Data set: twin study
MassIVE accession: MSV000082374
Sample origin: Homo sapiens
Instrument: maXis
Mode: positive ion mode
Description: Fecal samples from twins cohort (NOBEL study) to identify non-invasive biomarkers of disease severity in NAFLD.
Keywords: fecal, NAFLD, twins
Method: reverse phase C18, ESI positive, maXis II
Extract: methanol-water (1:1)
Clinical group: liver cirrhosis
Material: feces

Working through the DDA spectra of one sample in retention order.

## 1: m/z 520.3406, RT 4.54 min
strong (>30%): 520.3419 [C26H51NO7P+ precursor] 184.0731 [C5H15NO4P+] 104.1073 [C5H14NO+]
medium (5-30%): 502.3279 [C26H49NO6P+ loss of H2O] 125.0014 86.0954 [C5H12N+]
weak (<5%): 504.3302 503.3379 502.2312 337.2861 258.1089 214.1224 194.0427 186.0792 185.0754 166.0670 105.1112 81.0711
What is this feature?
[M+H]+ of LPC 18:2, C26H50NO7P (rule-based lipid annotation).

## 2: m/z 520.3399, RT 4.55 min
strong (>30%): 520.3401 [C26H51NO7P+ precursor] 184.0738 [C5H15NO4P+]
medium (5-30%): 502.3293 [C26H49NO6P+ loss of H2O] 124.9988 [C2H6O4P+] 104.1063 [C5H14NO+]
weak (<5%): 503.3907 503.3367 380.7400 337.2747 258.1071 240.0916 235.1350 235.0794 185.0775 171.0764 117.9974 111.0445 86.0956 [C5H12N+]
Identity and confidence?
LPC 18:2, C26H50NO7P, [M+H]+; lysophosphatidylcholine by its class-specific fragments.

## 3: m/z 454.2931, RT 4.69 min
strong (>30%): 313.2738 [C19H37O3+]
medium (5-30%): 454.2919 [C21H45NO7P+ precursor] 436.2843 393.2417 314.2775 282.2787 [C18H36NO+] 216.0628 [C5H15NO6P+]
weak (<5%): 437.2879 394.2403 315.2812 283.2816 239.2353 198.0515 173.0201 155.0104 142.0279
Identity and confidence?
lysophosphatidylethanolamine; LPE 16:0; C21H44NO7P; [M+H]+.

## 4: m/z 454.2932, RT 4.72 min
strong (>30%): 313.2736 [C19H37O3+]
medium (5-30%): 454.2931 [C21H45NO7P+ precursor] 436.2795 [C21H43NO6P+ loss of H2O] 393.2418 315.2780 314.2773 282.2766 [C18H36NO+]
weak (<5%): 394.2411 283.2813 239.2298 216.0630 198.0502 155.0150 124.0162 85.1041
Which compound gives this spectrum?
LPE 16:0, C21H44NO7P, [M+H]+; lysophosphatidylethanolamine by its class-specific fragments.

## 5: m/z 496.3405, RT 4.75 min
strong (>30%): 496.3399 [C24H51NO7P+ precursor] 184.0726 [C5H15NO4P+]
medium (5-30%): 478.3288 [C24H49NO6P+ loss of H2O] 124.9988 [C2H6O4P+] 104.1070 [C5H14NO+] 86.0965 [C5H12N+]
weak (<5%): 479.3367 314.2877 313.2794 258.1077 [C8H21NO6P+] 250.1693 186.0759 185.0765 105.1096 87.0967
What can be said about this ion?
Fragments are those of a lysophosphatidylcholine. Mass fits LPC 16:0, C24H50NO7P, as [M+H]+.

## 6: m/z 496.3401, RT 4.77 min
strong (>30%): 496.3401 [C24H51NO7P+ precursor] 184.0733 [C5H15NO4P+]
medium (5-30%): 478.3301 [C24H49NO6P+ loss of H2O] 124.9996 [C2H6O4P+] 104.1068 [C5H14NO+]
weak (<5%): 479.3357 313.2747 258.1111 185.0769 166.0615 105.1103 86.0968 [C5H12N+]
What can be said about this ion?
LPC 16:0, C24H50NO7P, [M+H]+; lysophosphatidylcholine by its class-specific fragments.

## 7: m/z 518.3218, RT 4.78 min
strong (>30%): 518.3227 [C24H50NNaO7P+ precursor] 515.8104 515.3110 459.2456 [C21H41NaO7P+ loss of C3H9N] 104.1062 [C5H14NO+] 86.0962 [C5H12N+]
medium (5-30%): 487.7798 486.2723 460.2502 459.3310 350.1784 334.9438 313.2841 256.1227 244.9749 198.9614 154.9413 124.9994
Identity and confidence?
[M+Na]+ of LPC 16:0, C24H50NO7P. (p = 0.92)

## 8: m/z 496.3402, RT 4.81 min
strong (>30%): 496.3370 [C24H51NO7P+ precursor] 184.0717 [C5H15NO4P+] 104.1065 [C5H14NO+]
medium (5-30%): 478.3262 [C24H49NO6P+ loss of H2O] 125.0017 86.0980
weak (<5%): 369.2559 320.9870 317.0944 313.2633 258.1114 177.1625 175.0174 154.9469 126.0079 118.9190 107.0089 98.9833
Annotation?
lysophosphatidylcholine; LPC 16:0; C24H50NO7P; [M+H]+.
